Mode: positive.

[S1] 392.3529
81.0702 2.1
85.1013 1.1
88.0762 1.2
91.0543 6.7 = C7H7+
93.0700 36.0 = C7H9+
95.0855 15.8 = C7H11+
107.0855 1.8
109.1013 8.8 = C8H13+
110.0967 8.1 = C7H12N+
111.0806 5.2 = C7H11O+
119.0856 30.7 = C9H11+
128.1069 4.0
136.1121 33.3 = C9H14N+
137.0962 18.8 = C9H13O+
154.1228 100.0 = C9H16NO+
256.2637 67.4 = C16H34NO+
351.2720 15.5
Assignment: Ion formula C25H46NO2+; adduct and structure open. Confidence 0.98. RT 698 s.

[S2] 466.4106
81.0703 6.0 = C6H9+
83.0858 4.6 = C6H11+
85.1012 8.3 = C6H13+
89.0599 100.0
93.0700 8.4 = C7H9+
95.0855 15.0 = C7H11+
97.1013 6.3 = C7H13+
107.0855 5.1 = C8H11+
109.1013 13.2 = C8H13+
123.1167 5.4 = C9H15+
133.0860 67.9
137.0961 5.1 = C9H13O+
151.0967 4.8 = C6H15O4+
177.1126 13.8
182.1545 5.3 = C11H20NO+
239.1490 54.6 = C10H23O6+
298.2778 4.5
341.2666 4.9
Assignment: Ion C25H56NO6+, likely [M+NH4]+ of C25H52O6; structure open. Class: Organooxygen compounds. Confidence 0.94. RT 692 s.
Candidates for C25H52O6 [M+NH4]+, with the chance of each: CCCCCCCCCCCCCCCOCCOCCOCCOCCOCCO 0.53 | none of these 0.47

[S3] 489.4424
81.0700 2.5
83.0858 1.1
95.0856 3.1
109.1014 1.6
163.1478 1.1
210.1855 100.0 = C13H24NO+
227.2122 18.9 = C13H27N2O+
454.4027 1.1
472.4156 4.7 = C31H54NO2+ (NH3 lost)
489.4421 10.2 = C31H57N2O2+ precursor
Assignment: Ion C31H57N2O2+, likely [M+H]+ of C31H56N2O2; structure open. Confidence 0.71. RT 695 s.

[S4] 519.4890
81.0700 2.3
95.0858 2.6
109.1013 1.9
209.2014 1.5
210.1856 100.0 = C13H24NO+
227.2122 20.7 = C13H27N2O+
238.2169 10.0 = C15H28NO+
255.2434 1.3
502.4627 5.5 = C33H60NO2+ (NH3 lost)
519.4872 3.2 = C33H63N2O2+ precursor
Assignment: Ion formula C33H63N2O2+; adduct and structure open. Confidence 0.97. RT 766 s.

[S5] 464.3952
77.0599 8.9 = C3H9O2+
87.0442 100.0 = C4H7O2+
89.0599 18.5
103.0754 23.2 = C5H11O2+
107.0855 2.5
109.1011 2.0
131.0703 2.7
133.0860 6.3
151.0968 3.0
154.1227 9.4 = C9H16NO+
163.0966 59.1 = C7H15O4+
172.1333 6.6 = C9H18NO2+
209.9532 1.4
286.1240 1.3
446.3361 2.3
446.3879 2.5
447.3485 1.6
Assignment: Ion formula probably C25H54NO6+. Confidence 0.69. RT 716 s.

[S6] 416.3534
81.0701 12.5 = C6H9+
83.0857 3.8
89.0601 3.1
91.0543 10.5 = C7H7+
93.0701 35.4 = C7H9+
95.0857 27.4 = C7H11+
109.1014 10.9 = C8H13+
110.0966 10.5 = C7H12N+
119.0857 38.2 = C9H11+
121.1014 4.2 = C9H13+
133.1014 4.4
135.1169 4.1 = C10H15+
136.1121 29.0 = C9H14N+
137.0961 21.7 = C9H13O+
154.1228 100.0 = C9H16NO+
310.3090 3.6
398.3438 5.3
416.3531 75.8 = C27H46NO2+ precursor
Assignment: Ion formula C27H46NO2+; adduct and structure open. Confidence 1.00. RT 684 s.

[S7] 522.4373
85.1014 100.0 = C6H13+
89.0599 40.4
93.0700 37.0 = C7H9+
95.0857 27.9 = C7H11+
97.1013 27.0 = C7H13+
99.1169 23.9 = C7H15+
109.1014 57.2 = C8H13+
111.1171 43.0 = C8H15+
119.0857 30.7 = C9H11+
133.1014 29.6
137.0962 36.8 = C9H13O+
139.1120 25.4 = C9H15O+
155.1069 31.1 = C9H15O2+
172.1337 47.2 = C9H18NO2+
173.1177 89.6 = C9H17O3+
187.1332 35.0 = C10H19O3+
213.2222 24.5 = C14H29O+
301.2741 55.5 = C18H37O3+
Assignment: Ion formula C28H60NO7+; adduct and structure open. Confidence 1.00. RT 685 s.

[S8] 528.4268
81.0702 16.6 = C6H9+
86.0602 38.7 = C4H8NO+
87.0442 42.0 = C4H7O2+
89.0598 35.2
93.0698 13.2 = C7H9+
95.0856 12.4 = C7H11+
107.0854 6.7 = C8H11+
111.1171 5.4 = C8H15+
119.0857 13.9 = C9H11+
121.1012 4.9 = C9H13+
123.1169 4.7 = C9H15+
133.0858 10.6
133.1015 16.3
151.1118 11.2 = C10H15O+
236.1496 23.9 = C10H22NO5+
306.2790 4.6 = C20H36NO+
334.3105 100.0 = C22H40NO+
528.4260 57.9 = C30H58NO6+ precursor
Assignment: Ion formula probably C30H58NO6+. Confidence 0.59. RT 690 s.

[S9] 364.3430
82.0654 74.0
83.0494 15.7 = C5H7O+
83.0859 2.3
85.1014 14.8 = C6H13+
89.0599 100.0
97.1013 3.1
99.1166 1.5
100.0758 36.6
107.0704 6.3 = C4H11O3+
111.1168 2.0
130.0865 1.3
133.0861 29.1
151.0967 69.9 = C6H15O4+
285.2797 1.9
347.3163 15.7 = C20H43O4+ (NH3 lost)
Assignment: Ion formula C20H46NO4+; adduct and structure open. Class: Organooxygen compounds. Confidence 1.00. RT 681 s.

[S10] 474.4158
81.0700 6.1 = C6H9+
85.1014 2.0
89.0597 7.4
91.0546 5.8 = C7H7+
93.0700 100.0 = C7H9+
95.0856 1.8
105.0699 4.8 = C8H9+
107.0704 1.9
107.0854 7.5 = C8H11+
109.1014 3.5
123.1173 1.8
125.0965 1.5
133.1013 80.8
137.0965 1.5
151.1119 77.2 = C10H15O+
168.1396 1.8
363.3094 1.3
447.3442 1.9
Assignment: Ion formula C27H56NO5+; adduct and structure open. Another ion of the same compound would help confirm this. Confidence 0.91. RT 707 s.

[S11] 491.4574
81.0701 2.4
93.0699 1.2
95.0853 3.9
109.1013 1.0
182.1541 16.5 = C11H20NO+
199.1808 7.3 = C11H23N2O+
210.1855 100.0 = C13H24NO+
227.2122 20.0 = C13H27N2O+
474.4295 6.7 = C31H56NO2+ (NH3 lost)
491.4545 4.8 = C31H59N2O2+ precursor
Assignment: Ion formula C31H59N2O2+; adduct and structure open. Confidence 0.95. RT 727 s.

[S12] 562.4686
81.0701 16.8 = C6H9+
89.0598 23.5
91.0542 10.7 = C7H7+
93.0700 100.0 = C7H9+
95.0855 12.1 = C7H11+
97.1012 4.7 = C7H13+
105.0700 6.1 = C8H9+
107.0856 24.8 = C8H11+
109.1013 12.0 = C8H13+
111.1170 11.3 = C8H15+
113.0961 11.4 = C7H13O+
119.0854 18.8 = C9H11+
121.1016 5.0 = C9H13+
123.1169 5.7 = C9H15+
133.1013 93.3
137.0965 4.5 = C9H13O+
151.1118 97.8 = C10H15O+
363.3097 11.1 = C20H43O5+
Assignment: Ion C31H64NO7+; neutral C31H60O7, RDBE 2; structure open. RT 699 s.

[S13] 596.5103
83.0856 3.1
85.1015 16.7 = C6H13+
87.0442 4.1 = C4H7O2+
89.0598 100.0
97.1012 4.1 = C7H13+
117.0909 2.7
133.0859 52.1
177.1126 13.6
177.1257 1.8
238.2168 11.6 = C15H28NO+
327.2000 3.9
341.3407 2.6
385.3686 2.2
447.3468 3.0
452.1155 2.1
486.0208 2.0
519.4881 2.2
579.4809 9.7
Assignment: Ion C32H70NO8+, likely [M+NH4]+ of C32H66O8; structure open. Class: Organooxygen compounds. Confidence 0.94. RT 756 s.
Candidates for C32H66O8 [M+NH4]+, with the chance of each: CCCCCCCCCCCCCCCCCCOCCOCCOCCOCCOCCOCCOCCO 0.51 | none of these 0.49

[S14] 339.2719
81.0700 9.2 = C6H9+
83.0858 6.6 = C6H11+
93.0700 3.4 = C7H9+
95.0857 12.7 = C7H11+
97.1013 4.8 = C7H13+
107.0857 4.1 = C8H11+
109.1013 9.9 = C8H13+
111.1170 1.7 = C8H15+
121.1013 1.8 = C9H13+
123.1169 9.4 = C9H15+
135.1171 6.2 = C10H15+
137.1328 5.4 = C10H17+
149.1331 4.6 = C11H17+
163.1484 2.2 = C12H19+
177.1642 3.6 = C13H21+
233.2271 2.1 = C17H29+
289.2897 6.9 = C21H37+ (H2OS lost)
339.2731 100.0 = C21H39OS+ precursor
Assignment: Precursor ion composition C21H39OS+; no structure assigned. RT 691 s.

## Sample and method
Source given for the study: environmental samples
MS platform: Q Exactive
Extract: solid-phase extraction (PPL)
Setting: coral reef, Moorea
Material: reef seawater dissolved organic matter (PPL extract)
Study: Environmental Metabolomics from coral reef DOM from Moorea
